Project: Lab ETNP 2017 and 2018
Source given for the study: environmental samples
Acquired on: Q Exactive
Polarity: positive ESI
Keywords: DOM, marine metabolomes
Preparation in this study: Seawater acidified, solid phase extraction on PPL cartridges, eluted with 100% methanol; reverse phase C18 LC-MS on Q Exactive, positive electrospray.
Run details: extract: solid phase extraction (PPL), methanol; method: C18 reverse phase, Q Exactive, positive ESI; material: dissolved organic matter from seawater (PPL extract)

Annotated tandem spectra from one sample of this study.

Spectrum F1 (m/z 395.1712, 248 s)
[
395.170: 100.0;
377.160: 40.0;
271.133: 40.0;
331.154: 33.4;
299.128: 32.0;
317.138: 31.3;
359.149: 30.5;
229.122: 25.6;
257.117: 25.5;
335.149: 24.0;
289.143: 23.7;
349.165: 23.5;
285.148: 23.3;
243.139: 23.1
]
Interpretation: Likely formula C20H26O8 ([M+H]+, ion C20H27O8+). (p = 0.96).
Peak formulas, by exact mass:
- 395.170 precursor
- 377.160 C20H25O7+
- 359.149 C20H23O6+
- 349.165 C19H25O6+
- 335.149 C18H23O6+
- 331.154 C19H23O5+
- 317.138 C18H21O5+
- 299.128 C18H19O4+
- 289.143 C17H21O4+
- 285.148 C18H21O3+
- 271.133 C17H19O3+
- 257.117 C16H17O3+
- 243.139 C16H19O2+
- 229.122 C15H17O2+

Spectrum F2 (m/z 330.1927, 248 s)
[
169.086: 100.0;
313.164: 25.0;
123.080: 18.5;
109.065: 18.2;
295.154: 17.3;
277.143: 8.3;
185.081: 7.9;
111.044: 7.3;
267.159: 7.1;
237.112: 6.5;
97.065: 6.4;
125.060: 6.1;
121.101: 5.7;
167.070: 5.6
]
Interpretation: Likely formula C16H24O6 ([M+NH4]+, ion C16H28NO6+). (p = 0.93).
Peak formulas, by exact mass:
- 313.164 C16H25O6+
- 295.154 C16H23O5+
- 277.143 C16H21O4+
- 267.159 C15H23O4+
- 237.112 C13H17O4+
- 185.081 C9H13O4+
- 169.086 C9H13O3+
- 167.070 C9H11O3+
- 125.060 C7H9O2+
- 111.044 C6H7O2+
- 109.065 C7H9O+
- 97.065 C6H9O+

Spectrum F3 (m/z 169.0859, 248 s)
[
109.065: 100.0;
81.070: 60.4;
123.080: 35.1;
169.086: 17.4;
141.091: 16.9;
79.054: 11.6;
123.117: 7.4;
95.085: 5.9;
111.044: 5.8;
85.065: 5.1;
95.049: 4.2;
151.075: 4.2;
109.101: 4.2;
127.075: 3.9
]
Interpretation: Level 3: related to the [M+H-H2O]+ ion of Vanylglycol, COc1cc(C(O)CO)ccc1O, with +H2 (+2.0157 Da). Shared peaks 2, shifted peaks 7. Ion formula C9H13O3+. Treat the relationship as a lead only. May be an in-source fragment of F2.
Peak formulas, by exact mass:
- 169.086 precursor
- 151.075 C9H11O2+
- 127.075 C7H11O2+
- 111.044 C6H7O2+
- 109.065 C7H9O+
- 95.049 C6H7O+
- 81.070 C6H9+
- 79.054 C6H7+

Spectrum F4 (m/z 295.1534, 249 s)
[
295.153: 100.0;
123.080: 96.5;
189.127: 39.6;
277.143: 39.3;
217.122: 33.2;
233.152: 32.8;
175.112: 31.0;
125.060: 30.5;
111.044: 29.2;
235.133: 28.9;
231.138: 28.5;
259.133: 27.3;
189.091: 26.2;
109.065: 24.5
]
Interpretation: Best ion formula, uncertain: C16H23O5+. Another ion of the same compound would help confirm this. (p = 0.64).
Peak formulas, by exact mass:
- 295.153 precursor
- 277.143 C16H21O4+
- 259.133 C16H19O3+
- 235.133 C14H19O3+
- 231.138 C15H19O2+
- 217.122 C14H17O2+
- 189.127 C13H17O+
- 189.091 C12H13O2+
- 175.112 C12H15O+
- 125.060 C7H9O2+
- 111.044 C6H7O2+
- 109.065 C7H9O+

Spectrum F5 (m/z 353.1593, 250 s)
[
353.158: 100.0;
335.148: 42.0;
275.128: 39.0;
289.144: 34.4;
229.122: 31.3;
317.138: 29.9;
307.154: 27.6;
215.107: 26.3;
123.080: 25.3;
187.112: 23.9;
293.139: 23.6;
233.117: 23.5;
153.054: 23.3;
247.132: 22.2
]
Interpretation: Likely formula C18H24O7 ([M+H]+, ion C18H25O7+). (p = 0.85).
Peak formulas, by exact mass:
- 353.158 precursor
- 335.148 C18H23O6+
- 317.138 C18H21O5+
- 307.154 C17H23O5+
- 293.139 C16H21O5+
- 289.144 C17H21O4+
- 275.128 C16H19O4+
- 247.132 C15H19O3+
- 233.117 C14H17O3+
- 229.122 C15H17O2+
- 215.107 C14H15O2+
- 187.112 C13H15O+
- 153.054 C8H9O3+

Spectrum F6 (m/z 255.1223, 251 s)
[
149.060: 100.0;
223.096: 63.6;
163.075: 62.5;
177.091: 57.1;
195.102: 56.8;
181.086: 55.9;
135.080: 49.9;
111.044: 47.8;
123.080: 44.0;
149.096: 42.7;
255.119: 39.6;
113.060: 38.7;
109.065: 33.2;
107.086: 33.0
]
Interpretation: Likely formula C13H18O5 ([M+H]+, ion C13H19O5+). (p = 0.83).
Peak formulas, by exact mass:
- 223.096 C12H15O4+
- 195.102 C11H15O3+
- 181.086 C10H13O3+
- 177.091 C11H13O2+
- 163.075 C10H11O2+
- 149.096 C10H13O+
- 149.060 C9H9O2+
- 135.080 C9H11O+
- 113.060 C6H9O2+
- 111.044 C6H7O2+
- 109.065 C7H9O+
- 107.086 C8H11+

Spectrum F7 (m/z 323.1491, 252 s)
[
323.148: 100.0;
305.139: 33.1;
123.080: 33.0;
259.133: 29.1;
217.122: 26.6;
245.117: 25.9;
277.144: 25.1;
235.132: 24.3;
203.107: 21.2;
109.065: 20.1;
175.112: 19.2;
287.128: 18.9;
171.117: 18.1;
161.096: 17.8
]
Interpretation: Likely formula C17H22O6 ([M+H]+, ion C17H23O6+). (p = 0.89).
Peak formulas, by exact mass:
- 323.148 precursor
- 305.139 C17H21O5+
- 287.128 C17H19O4+
- 277.144 C16H21O4+
- 259.133 C16H19O3+
- 245.117 C15H17O3+
- 235.132 C14H19O3+
- 217.122 C14H17O2+
- 203.107 C13H15O2+
- 175.112 C12H15O+
- 171.117 C13H15+
- 161.096 C11H13O+
- 109.065 C7H9O+

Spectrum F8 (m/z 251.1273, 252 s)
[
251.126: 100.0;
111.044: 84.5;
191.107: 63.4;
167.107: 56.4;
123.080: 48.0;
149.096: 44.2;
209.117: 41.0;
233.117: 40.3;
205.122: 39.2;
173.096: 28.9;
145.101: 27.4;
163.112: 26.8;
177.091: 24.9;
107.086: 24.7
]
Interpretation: Not annotated.

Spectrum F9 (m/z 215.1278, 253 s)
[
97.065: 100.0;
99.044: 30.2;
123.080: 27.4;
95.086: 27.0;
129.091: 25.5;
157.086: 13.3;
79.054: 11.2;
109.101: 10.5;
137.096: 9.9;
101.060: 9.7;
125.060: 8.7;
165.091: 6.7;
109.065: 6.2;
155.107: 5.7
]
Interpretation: Ion formula C11H19O4+; adduct and structure open. (p = 1.00).
Peak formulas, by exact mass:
- 165.091 C10H13O2+
- 157.086 C8H13O3+
- 155.107 C9H15O2+
- 137.096 C9H13O+
- 129.091 C7H13O2+
- 125.060 C7H9O2+
- 109.101 C8H13+
- 109.065 C7H9O+
- 101.060 C5H9O2+
- 99.044 C5H7O2+
- 97.065 C6H9O+
- 95.086 C7H11+
- 79.054 C6H7+

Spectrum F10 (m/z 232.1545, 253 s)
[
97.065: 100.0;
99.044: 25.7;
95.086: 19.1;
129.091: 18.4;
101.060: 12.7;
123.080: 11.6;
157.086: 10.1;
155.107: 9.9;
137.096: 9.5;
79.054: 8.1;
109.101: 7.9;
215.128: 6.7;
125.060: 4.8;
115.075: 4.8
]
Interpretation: Ion formula C11H22NO4+; adduct and structure open. (p = 1.00).
Peak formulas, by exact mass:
- 215.128 C11H19O4+
- 157.086 C8H13O3+
- 155.107 C9H15O2+
- 137.096 C9H13O+
- 129.091 C7H13O2+
- 125.060 C7H9O2+
- 115.075 C6H11O2+
- 109.101 C8H13+
- 101.060 C5H9O2+
- 99.044 C5H7O2+
- 97.065 C6H9O+
- 95.086 C7H11+
- 79.054 C6H7+

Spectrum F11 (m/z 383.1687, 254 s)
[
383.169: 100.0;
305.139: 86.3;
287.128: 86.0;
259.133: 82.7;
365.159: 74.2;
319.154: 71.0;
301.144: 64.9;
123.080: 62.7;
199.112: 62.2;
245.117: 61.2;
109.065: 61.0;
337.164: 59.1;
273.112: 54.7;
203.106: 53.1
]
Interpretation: Likely formula C19H26O8 ([M+H]+, ion C19H27O8+). (p = 0.93).
Peak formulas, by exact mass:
- 383.169 precursor
- 365.159 C19H25O7+
- 337.164 C18H25O6+
- 319.154 C18H23O5+
- 305.139 C17H21O5+
- 301.144 C18H21O4+
- 287.128 C17H19O4+
- 273.112 C16H17O4+
- 259.133 C16H19O3+
- 245.117 C15H17O3+
- 203.106 C13H15O2+
- 199.112 C14H15O+
- 109.065 C7H9O+

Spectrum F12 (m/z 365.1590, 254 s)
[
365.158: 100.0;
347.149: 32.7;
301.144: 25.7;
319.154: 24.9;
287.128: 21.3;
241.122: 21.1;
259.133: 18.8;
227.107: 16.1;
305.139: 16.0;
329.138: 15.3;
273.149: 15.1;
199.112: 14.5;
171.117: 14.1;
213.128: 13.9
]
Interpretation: Ion formula C19H25O7+; adduct and structure open. (p = 1.00).
Peak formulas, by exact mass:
- 365.158 precursor
- 347.149 C19H23O6+
- 329.138 C19H21O5+
- 319.154 C18H23O5+
- 305.139 C17H21O5+
- 301.144 C18H21O4+
- 287.128 C17H19O4+
- 273.149 C17H21O3+
- 259.133 C16H19O3+
- 241.122 C16H17O2+
- 227.107 C15H15O2+
- 213.128 C15H17O+
- 199.112 C14H15O+
- 171.117 C13H15+

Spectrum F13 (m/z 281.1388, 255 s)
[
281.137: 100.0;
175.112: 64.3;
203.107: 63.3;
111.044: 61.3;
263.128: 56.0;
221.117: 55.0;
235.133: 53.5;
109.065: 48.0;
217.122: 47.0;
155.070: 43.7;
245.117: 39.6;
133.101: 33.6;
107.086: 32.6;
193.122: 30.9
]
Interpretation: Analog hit: Burrodin | C=C1C(=O)OC2CC(C)C3C(O)CC(=O)C3(C)CC12 | [M+H]+ | delta +15.9949 | +O. (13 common, 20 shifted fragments) Formula C15H20O5, [M+H]+. Treat the relationship as a lead only.
Peak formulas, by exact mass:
- 281.137 precursor
- 263.128 C15H19O4+
- 245.117 C15H17O3+
- 235.133 C14H19O3+
- 221.117 C13H17O3+
- 217.122 C14H17O2+
- 203.107 C13H15O2+
- 193.122 C12H17O2+
- 175.112 C12H15O+
- 133.101 C10H13+
- 111.044 C6H7O2+
- 109.065 C7H9O+
- 107.086 C8H11+

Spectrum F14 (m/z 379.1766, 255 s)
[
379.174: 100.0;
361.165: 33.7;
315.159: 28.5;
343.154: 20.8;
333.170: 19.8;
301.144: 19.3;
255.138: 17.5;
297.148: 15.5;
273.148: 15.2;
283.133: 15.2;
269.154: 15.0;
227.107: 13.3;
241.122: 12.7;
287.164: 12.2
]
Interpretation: Likely formula C20H26O7 ([M+H]+, ion C20H27O7+). (p = 0.92).
Peak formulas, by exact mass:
- 379.174 precursor
- 361.165 C20H25O6+
- 343.154 C20H23O5+
- 333.170 C19H25O5+
- 315.159 C19H23O4+
- 301.144 C18H21O4+
- 297.148 C19H21O3+
- 287.164 C18H23O3+
- 283.133 C18H19O3+
- 273.148 C17H21O3+
- 269.154 C18H21O2+
- 255.138 C17H19O2+
- 241.122 C16H17O2+
- 227.107 C15H15O2+

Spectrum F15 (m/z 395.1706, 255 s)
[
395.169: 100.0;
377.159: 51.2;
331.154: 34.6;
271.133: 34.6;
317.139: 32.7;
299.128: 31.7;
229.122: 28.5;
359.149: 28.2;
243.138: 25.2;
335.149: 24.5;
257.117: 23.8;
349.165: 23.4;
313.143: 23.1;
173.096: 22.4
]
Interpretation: Ion formula C20H27O8+; adduct and structure open. (p = 1.00).
Peak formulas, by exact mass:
- 395.169 precursor
- 377.159 C20H25O7+
- 359.149 C20H23O6+
- 349.165 C19H25O6+
- 335.149 C18H23O6+
- 331.154 C19H23O5+
- 317.139 C18H21O5+
- 313.143 C19H21O4+
- 299.128 C18H19O4+
- 271.133 C17H19O3+
- 257.117 C16H17O3+
- 243.138 C16H19O2+
- 229.122 C15H17O2+
- 173.096 C12H13O+

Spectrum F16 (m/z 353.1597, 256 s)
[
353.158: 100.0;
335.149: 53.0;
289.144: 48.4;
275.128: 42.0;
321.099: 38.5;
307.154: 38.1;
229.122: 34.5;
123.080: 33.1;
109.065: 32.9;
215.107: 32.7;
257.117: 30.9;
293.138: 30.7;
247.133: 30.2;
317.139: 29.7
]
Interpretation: Likely formula C18H24O7 ([M+H]+, ion C18H25O7+). (p = 0.85).
Peak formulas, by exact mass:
- 353.158 precursor
- 335.149 C18H23O6+
- 317.139 C18H21O5+
- 307.154 C17H23O5+
- 293.138 C16H21O5+
- 289.144 C17H21O4+
- 275.128 C16H19O4+
- 257.117 C16H17O3+
- 247.133 C15H19O3+
- 229.122 C15H17O2+
- 215.107 C14H15O2+
- 109.065 C7H9O+

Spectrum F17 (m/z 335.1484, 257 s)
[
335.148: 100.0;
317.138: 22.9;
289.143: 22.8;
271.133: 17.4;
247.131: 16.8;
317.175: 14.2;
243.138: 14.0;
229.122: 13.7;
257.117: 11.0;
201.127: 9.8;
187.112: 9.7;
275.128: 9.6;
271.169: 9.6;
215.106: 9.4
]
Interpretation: Ion formula C18H23O6+; adduct and structure open. (p = 1.00).
Peak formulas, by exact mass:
- 335.148 precursor
- 317.138 C18H21O5+
- 289.143 C17H21O4+
- 275.128 C16H19O4+
- 271.133 C17H19O3+
- 257.117 C16H17O3+
- 243.138 C16H19O2+
- 229.122 C15H17O2+
- 215.106 C14H15O2+
- 201.127 C14H17O+
- 187.112 C13H15O+

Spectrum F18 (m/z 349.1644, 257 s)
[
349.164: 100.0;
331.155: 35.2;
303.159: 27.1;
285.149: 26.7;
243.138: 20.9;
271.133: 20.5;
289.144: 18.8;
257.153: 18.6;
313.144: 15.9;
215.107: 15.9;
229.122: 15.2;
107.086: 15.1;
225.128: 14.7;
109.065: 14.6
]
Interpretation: Ion formula C19H25O6+; adduct and structure open. (p = 1.00).
Peak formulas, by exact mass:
- 349.164 precursor
- 331.155 C19H23O5+
- 313.144 C19H21O4+
- 303.159 C18H23O4+
- 289.144 C17H21O4+
- 285.149 C18H21O3+
- 271.133 C17H19O3+
- 257.153 C17H21O2+
- 243.138 C16H19O2+
- 229.122 C15H17O2+
- 225.128 C16H17O+
- 215.107 C14H15O2+
- 109.065 C7H9O+
- 107.086 C8H11+

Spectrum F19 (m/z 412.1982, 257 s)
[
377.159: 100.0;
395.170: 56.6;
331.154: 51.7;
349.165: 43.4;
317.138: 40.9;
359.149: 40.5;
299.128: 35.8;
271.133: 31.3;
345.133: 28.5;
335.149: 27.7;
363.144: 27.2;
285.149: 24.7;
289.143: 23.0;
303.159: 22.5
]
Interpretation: Likely formula C20H26O8 ([M+NH4]+, ion C20H30NO8+). (p = 0.95).
Peak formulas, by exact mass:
- 395.170 C20H27O8+
- 377.159 C20H25O7+
- 363.144 C19H23O7+
- 359.149 C20H23O6+
- 349.165 C19H25O6+
- 345.133 C19H21O6+
- 335.149 C18H23O6+
- 331.154 C19H23O5+
- 317.138 C18H21O5+
- 303.159 C18H23O4+
- 299.128 C18H19O4+
- 289.143 C17H21O4+
- 285.149 C18H21O3+
- 271.133 C17H19O3+

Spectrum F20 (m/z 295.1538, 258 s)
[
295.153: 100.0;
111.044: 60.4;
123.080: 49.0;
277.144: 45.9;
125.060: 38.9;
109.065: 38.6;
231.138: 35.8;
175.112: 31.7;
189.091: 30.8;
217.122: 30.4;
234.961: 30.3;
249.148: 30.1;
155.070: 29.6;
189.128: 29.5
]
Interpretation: Ion formula C16H23O5+; adduct and structure open. Another ion of the same compound would help confirm this. (p = 0.98).
Peak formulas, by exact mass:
- 295.153 precursor
- 277.144 C16H21O4+
- 249.148 C15H21O3+
- 231.138 C15H19O2+
- 217.122 C14H17O2+
- 189.128 C13H17O+
- 189.091 C12H13O2+
- 175.112 C12H15O+
- 155.070 C8H11O3+
- 125.060 C7H9O2+
- 111.044 C6H7O2+
- 109.065 C7H9O+

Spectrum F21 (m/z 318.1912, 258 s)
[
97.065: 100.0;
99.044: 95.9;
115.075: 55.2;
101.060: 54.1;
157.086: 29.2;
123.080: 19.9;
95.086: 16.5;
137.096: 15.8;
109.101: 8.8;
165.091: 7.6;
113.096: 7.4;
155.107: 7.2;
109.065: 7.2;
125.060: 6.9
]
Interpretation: Ion formula C15H28NO6+; adduct and structure open. (p = 0.98).
Peak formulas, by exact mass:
- 165.091 C10H13O2+
- 157.086 C8H13O3+
- 155.107 C9H15O2+
- 137.096 C9H13O+
- 125.060 C7H9O2+
- 115.075 C6H11O2+
- 113.096 C7H13O+
- 109.101 C8H13+
- 109.065 C7H9O+
- 101.060 C5H9O2+
- 99.044 C5H7O2+
- 97.065 C6H9O+
- 95.086 C7H11+

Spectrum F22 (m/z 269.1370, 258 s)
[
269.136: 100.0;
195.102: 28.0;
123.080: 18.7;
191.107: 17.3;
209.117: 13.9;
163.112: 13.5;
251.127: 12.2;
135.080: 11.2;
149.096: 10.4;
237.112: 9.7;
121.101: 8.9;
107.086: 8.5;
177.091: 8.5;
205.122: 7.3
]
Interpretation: Unknown.

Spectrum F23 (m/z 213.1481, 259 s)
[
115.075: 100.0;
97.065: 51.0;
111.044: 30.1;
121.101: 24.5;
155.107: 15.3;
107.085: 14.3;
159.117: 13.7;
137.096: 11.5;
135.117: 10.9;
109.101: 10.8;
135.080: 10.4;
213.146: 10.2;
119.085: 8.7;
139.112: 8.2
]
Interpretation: Likely formula C12H20O3 ([M+H]+, ion C12H21O3+). (p = 0.93).
Peak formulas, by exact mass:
- 159.117 C12H15+
- 155.107 C9H15O2+
- 139.112 C9H15O+
- 137.096 C9H13O+
- 135.117 C10H15+
- 135.080 C9H11O+
- 119.085 C9H11+
- 115.075 C6H11O2+
- 111.044 C6H7O2+
- 109.101 C8H13+
- 107.085 C8H11+
- 97.065 C6H9O+

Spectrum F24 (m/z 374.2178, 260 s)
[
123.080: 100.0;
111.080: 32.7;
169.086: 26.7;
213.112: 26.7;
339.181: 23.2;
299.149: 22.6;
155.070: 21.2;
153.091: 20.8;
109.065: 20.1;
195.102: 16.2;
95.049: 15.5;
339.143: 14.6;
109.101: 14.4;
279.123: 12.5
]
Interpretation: Likely formula C18H28O7 ([M+NH4]+, ion C18H32NO7+). (p = 0.94).
Peak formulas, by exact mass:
- 339.181 C18H27O6+
- 299.149 C15H23O6+
- 279.123 C15H19O5+
- 213.112 C11H17O4+
- 195.102 C11H15O3+
- 169.086 C9H13O3+
- 155.070 C8H11O3+
- 153.091 C9H13O2+
- 111.080 C7H11O+
- 109.101 C8H13+
- 109.065 C7H9O+
- 95.049 C6H7O+

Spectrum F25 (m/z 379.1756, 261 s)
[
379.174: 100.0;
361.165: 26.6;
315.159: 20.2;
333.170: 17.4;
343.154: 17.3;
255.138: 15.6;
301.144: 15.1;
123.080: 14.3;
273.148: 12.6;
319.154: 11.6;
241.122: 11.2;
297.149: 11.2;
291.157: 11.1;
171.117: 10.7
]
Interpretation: Likely formula C20H26O7 ([M+H]+, ion C20H27O7+). (p = 0.91).
Peak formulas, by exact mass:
- 379.174 precursor
- 361.165 C20H25O6+
- 343.154 C20H23O5+
- 333.170 C19H25O5+
- 319.154 C18H23O5+
- 315.159 C19H23O4+
- 301.144 C18H21O4+
- 297.149 C19H21O3+
- 273.148 C17H21O3+
- 255.138 C17H19O2+
- 241.122 C16H17O2+
- 171.117 C13H15+

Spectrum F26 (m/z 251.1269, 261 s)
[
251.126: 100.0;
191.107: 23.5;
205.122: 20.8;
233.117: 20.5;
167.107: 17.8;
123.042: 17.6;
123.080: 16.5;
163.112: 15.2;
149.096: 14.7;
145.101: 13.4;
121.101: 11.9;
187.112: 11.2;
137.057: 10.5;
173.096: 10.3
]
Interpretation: Level 3: related to the [M+H]+ ion of Eremofortin B, C=C(C)C1CC2(C)C(=CC1=O)C1OC1C(O)C2C, with +O -CH2 (+1.9793 Da). (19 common, 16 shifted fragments) Likely C14H18O4, observed as [M+H]+. The link is tentative.
Peak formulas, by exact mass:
- 251.126 precursor
- 233.117 C14H17O3+
- 205.122 C13H17O2+
- 191.107 C12H15O2+
- 187.112 C13H15O+
- 173.096 C12H13O+
- 163.112 C11H15O+
- 149.096 C10H13O+
- 145.101 C11H13+

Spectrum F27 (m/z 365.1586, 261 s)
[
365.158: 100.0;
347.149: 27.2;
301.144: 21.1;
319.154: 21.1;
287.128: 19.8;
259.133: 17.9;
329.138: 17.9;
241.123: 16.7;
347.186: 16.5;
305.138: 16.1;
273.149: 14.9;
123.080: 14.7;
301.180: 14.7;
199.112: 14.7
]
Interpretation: Ion formula C19H25O7+; adduct and structure open. (p = 1.00).
Peak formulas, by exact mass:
- 365.158 precursor
- 347.149 C19H23O6+
- 329.138 C19H21O5+
- 319.154 C18H23O5+
- 305.138 C17H21O5+
- 301.144 C18H21O4+
- 287.128 C17H19O4+
- 273.149 C17H21O3+
- 259.133 C16H19O3+
- 241.123 C16H17O2+
- 199.112 C14H15O+

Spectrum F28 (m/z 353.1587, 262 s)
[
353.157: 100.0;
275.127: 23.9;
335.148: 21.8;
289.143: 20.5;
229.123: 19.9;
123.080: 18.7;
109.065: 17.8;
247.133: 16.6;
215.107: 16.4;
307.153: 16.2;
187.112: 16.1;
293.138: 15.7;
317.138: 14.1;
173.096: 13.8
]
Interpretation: Unknown.

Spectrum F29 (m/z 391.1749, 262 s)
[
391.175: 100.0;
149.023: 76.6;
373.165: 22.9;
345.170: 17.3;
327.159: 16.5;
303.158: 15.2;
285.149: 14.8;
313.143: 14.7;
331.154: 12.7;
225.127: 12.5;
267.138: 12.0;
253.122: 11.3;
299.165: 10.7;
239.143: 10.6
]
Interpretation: Ion formula C21H27O7+; adduct and structure open. (p = 1.00).
Peak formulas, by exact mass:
- 391.175 precursor
- 373.165 C21H25O6+
- 345.170 C20H25O5+
- 331.154 C19H23O5+
- 327.159 C20H23O4+
- 313.143 C19H21O4+
- 299.165 C19H23O3+
- 285.149 C18H21O3+
- 267.138 C18H19O2+
- 253.122 C17H17O2+
- 239.143 C17H19O+
- 225.127 C16H17O+
- 149.023 C8H5O3+

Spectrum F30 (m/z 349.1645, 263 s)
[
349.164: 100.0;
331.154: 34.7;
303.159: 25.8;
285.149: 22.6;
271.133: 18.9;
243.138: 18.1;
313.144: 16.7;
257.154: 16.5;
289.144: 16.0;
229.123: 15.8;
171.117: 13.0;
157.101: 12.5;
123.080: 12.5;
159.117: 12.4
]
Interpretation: Ion formula C19H25O6+; adduct and structure open. (p = 1.00).
Peak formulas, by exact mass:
- 349.164 precursor
- 331.154 C19H23O5+
- 313.144 C19H21O4+
- 303.159 C18H23O4+
- 289.144 C17H21O4+
- 285.149 C18H21O3+
- 271.133 C17H19O3+
- 257.154 C17H21O2+
- 243.138 C16H19O2+
- 229.123 C15H17O2+
- 171.117 C13H15+
- 159.117 C12H15+
- 157.101 C12H13+
